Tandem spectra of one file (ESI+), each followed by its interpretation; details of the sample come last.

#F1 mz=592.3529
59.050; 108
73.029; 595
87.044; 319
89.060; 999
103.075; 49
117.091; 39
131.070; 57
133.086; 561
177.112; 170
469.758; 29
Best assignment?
Likely formula C25H50O14 ([M+NH4]+, ion C25H54NO14+). Class: Carboxylic acids and derivatives. Confidence 0.96. It comes off at 139 s.
Assigned peaks: 59.050 C3H7O+ | 73.029 C3H5O2+ | 87.044 C4H7O2+ | 89.060 C4H9O2+ | 103.075 C5H11O2+ | 131.070 C6H11O3+ | 133.086 C6H13O3+ | 177.112 C8H17O4+
Chance of each structure for C25H50O14 [M+NH4]+: O=COCCOCCOCCOCCOCCOCCOCCOCCOCCOCCOCCOCCO (in silico) (0.19) | COC(=O)COCCOCCOCCOCCOCCOCCOCCOCCOCCOCCOCCO (0.05) | O=C(O)CCOCCOCCOCCOCCOCCOCCOCCOCCOCCOCCOCCO (0.04) | none of these (0.72)

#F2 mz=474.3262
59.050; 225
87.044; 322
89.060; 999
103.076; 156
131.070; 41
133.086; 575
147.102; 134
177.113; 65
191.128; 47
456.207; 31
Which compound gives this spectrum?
Likely formula C21H44O10 ([M+NH4]+, ion C21H48NO10+). Class: Organooxygen compounds. Confidence 0.99. It comes off at 139 s.
Assigned peaks: 59.050 C3H7O+ | 87.044 C4H7O2+ | 89.060 C4H9O2+ | 103.076 C5H11O2+ | 131.070 C6H11O3+ | 133.086 C6H13O3+ | 147.102 C7H15O3+ | 177.113 C8H17O4+ | 191.128 C9H19O4+
Chance of each structure for C21H44O10 [M+NH4]+: CCOCCOCCOCCOCCOCCOCCOCCOCCOCCOC (0.12) | none of these (0.88)

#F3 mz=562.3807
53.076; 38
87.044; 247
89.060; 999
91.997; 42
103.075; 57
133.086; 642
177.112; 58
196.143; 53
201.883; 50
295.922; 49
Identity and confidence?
Likely formula C25H52O12 ([M+NH4]+, ion C25H56NO12+). Class: Organooxygen compounds. Confidence 0.97. It comes off at 147 s.
Assigned peaks: 87.044 C4H7O2+ | 89.060 C4H9O2+ | 103.075 C5H11O2+ | 133.086 C6H13O3+ | 177.112 C8H17O4+
Chance of each structure for C25H52O12 [M+NH4]+: CC(C)OCCOCCOCCOCCOCCOCCOCCOCCOCCOCCOCCO (0.06) | CCOCCOCCOCCOCCOCCOCCOCCOCCOCCOCCOCCOC (0.05) | CC(COCCOCCOCCOCCOCCO)OCC(C)OCC(C)OCCOCCOCCO (in silico) (0.04) | none of these (0.85)

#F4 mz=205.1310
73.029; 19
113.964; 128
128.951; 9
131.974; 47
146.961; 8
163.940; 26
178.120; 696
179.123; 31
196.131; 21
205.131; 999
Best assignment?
Composition C10H18N2NaO+; not identified further. Confidence 0.94. It comes off at 151 s.
Assigned peaks: 178.120 C9H17NNaO+ (HCN lost) | 205.131 C10H18N2NaO+ (precursor)

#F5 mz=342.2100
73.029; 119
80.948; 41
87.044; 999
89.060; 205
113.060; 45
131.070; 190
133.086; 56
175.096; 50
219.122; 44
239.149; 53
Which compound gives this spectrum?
Likely formula C14H28O8 ([M+NH4]+, ion C14H32NO8+). Confidence 0.96. It comes off at 214 s.
Assigned peaks: 73.029 C3H5O2+ | 87.044 C4H7O2+ | 89.060 C4H9O2+ | 113.060 C6H9O2+ | 131.070 C6H11O3+ | 133.086 C6H13O3+ | 175.096 C8H15O4+ | 239.149 C10H23O6+
Chance of each structure for C14H28O8 [M+NH4]+: formylmethyl hexaethylene glycol, O=CCOCCOCCOCCOCCOCCOCCO (0.20) | O=C(O)CCCOCCOCCOCCOCCOCCO (in silico) (0.04) | 1,4,7,10,13,16-hexaoxacycloicosane-18,19-diol, OC1COCCOCCOCCOCCOCCOCC1O (0.04) | none of these (0.72)

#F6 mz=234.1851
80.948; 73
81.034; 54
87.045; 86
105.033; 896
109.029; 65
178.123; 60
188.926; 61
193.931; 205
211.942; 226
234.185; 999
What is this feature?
Composition C15H24NO+; not identified further. Class: Benzene and substituted derivatives. Confidence 1.00. It comes off at 251 s.
Assigned peaks: 81.034 C5H5O+ | 105.033 C7H5O+ | 178.123 C11H16NO+ (C4H8 lost) | 234.185 C15H24NO+ (precursor)

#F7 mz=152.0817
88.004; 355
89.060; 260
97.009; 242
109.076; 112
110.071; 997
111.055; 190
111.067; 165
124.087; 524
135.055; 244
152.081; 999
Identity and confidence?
Composition C7H10N3O+; not identified further. Confidence 1.00. It comes off at 362 s.
Assigned peaks: 109.076 C6H9N2+ (HNCO lost) | 110.071 C5H8N3+ (C2H2O lost) | 111.055 C5H7N2O+ (C2H3N lost) | 124.087 C6H10N3+ (CO lost) | 135.055 C7H7N2O+ (NH3 lost) | 152.081 C7H10N3O+ (precursor)
Chance of each structure for C7H11N3O2 [M+H-H2O]+: 3-amino-4-(1H-imidazol-5-yl)butanoic acid, NC(CC(=O)O)Cc1cnc[nH]1 (0.30) | 1-Methyl-L-histidine, Cn1cnc(CC(N)C(=O)O)c1 (0.04) | none of these (0.66)

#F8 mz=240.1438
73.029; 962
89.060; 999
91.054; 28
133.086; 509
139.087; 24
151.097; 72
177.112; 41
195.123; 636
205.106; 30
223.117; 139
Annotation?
Composition C9H22NO6+; not identified further. Class: Carboxylic acids and derivatives. Confidence 1.00. It comes off at 374 s.
Assigned peaks: 73.029 C3H5O2+ | 89.060 C4H9O2+ | 133.086 C6H13O3+ | 151.097 C6H15O4+ (C3H7NO2 lost) | 177.112 C8H17O4+ (CH5NO2 lost) | 195.123 C8H19O5+ (CH3NO lost) | 223.117 C9H19O6+ (NH3 lost)

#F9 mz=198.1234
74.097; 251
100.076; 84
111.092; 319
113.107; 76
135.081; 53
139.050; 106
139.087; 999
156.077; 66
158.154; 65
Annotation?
Tentative composition C9H16N3O2+. Confidence 0.89. It comes off at 406 s.
Assigned peaks: 74.097 C4H12N+ | 100.076 C5H10NO+ (C4H6N2O lost) | 111.092 C6H11N2+ (C3H5NO2 lost) | 113.107 C6H13N2+ (C3H3NO2 lost) | 139.050 C6H7N2O2+ (C3H9N lost) | 139.087 C7H11N2O+ (C2H5NO lost) | 156.077 C6H10N3O2+ (C3H6 lost)

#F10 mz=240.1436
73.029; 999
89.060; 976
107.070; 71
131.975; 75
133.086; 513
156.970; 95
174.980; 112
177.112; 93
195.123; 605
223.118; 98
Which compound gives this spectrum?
Composition C9H22NO6+; not identified further. Class: Carboxylic acids and derivatives. Confidence 1.00. It comes off at 410 s.
Assigned peaks: 73.029 C3H5O2+ | 89.060 C4H9O2+ | 107.070 C4H11O3+ | 133.086 C6H13O3+ | 177.112 C8H17O4+ (CH5NO2 lost) | 195.123 C8H19O5+ (CH3NO lost) | 223.118 C9H19O6+ (NH3 lost)

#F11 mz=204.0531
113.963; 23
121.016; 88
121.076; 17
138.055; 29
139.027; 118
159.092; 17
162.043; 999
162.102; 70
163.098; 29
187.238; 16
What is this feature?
Likely formula C8H11N3O ([M+K]+, ion C8H11KN3O+). Class: Organonitrogen compounds. This ion alone may not settle the call. Confidence 0.93. It comes off at 413 s.
Assigned peaks: 121.016 C4H6KN2+ (C4H5NO lost) | 139.027 C4H8KN2O+ (C4H3N lost) | 162.043 C6H9KN3+ (C2H2O lost)

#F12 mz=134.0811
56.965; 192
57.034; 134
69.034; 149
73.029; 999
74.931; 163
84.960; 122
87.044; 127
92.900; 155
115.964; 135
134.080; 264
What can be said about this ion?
Composition C5H12NO3+; not identified further. Confidence 0.93. It comes off at 550 s.
Assigned peaks: 57.034 C3H5O+ (C2H7NO2 lost) | 69.034 C4H5O+ (CH7NO2 lost) | 73.029 C3H5O2+ (C2H7NO lost) | 87.044 C4H7O2+ (CH5NO lost) | 134.080 C5H12NO3+ (precursor)

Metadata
MS platform: Q Exactive
This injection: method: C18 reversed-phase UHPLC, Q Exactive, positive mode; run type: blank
Study: EMP 500 Metabolomics
Keywords: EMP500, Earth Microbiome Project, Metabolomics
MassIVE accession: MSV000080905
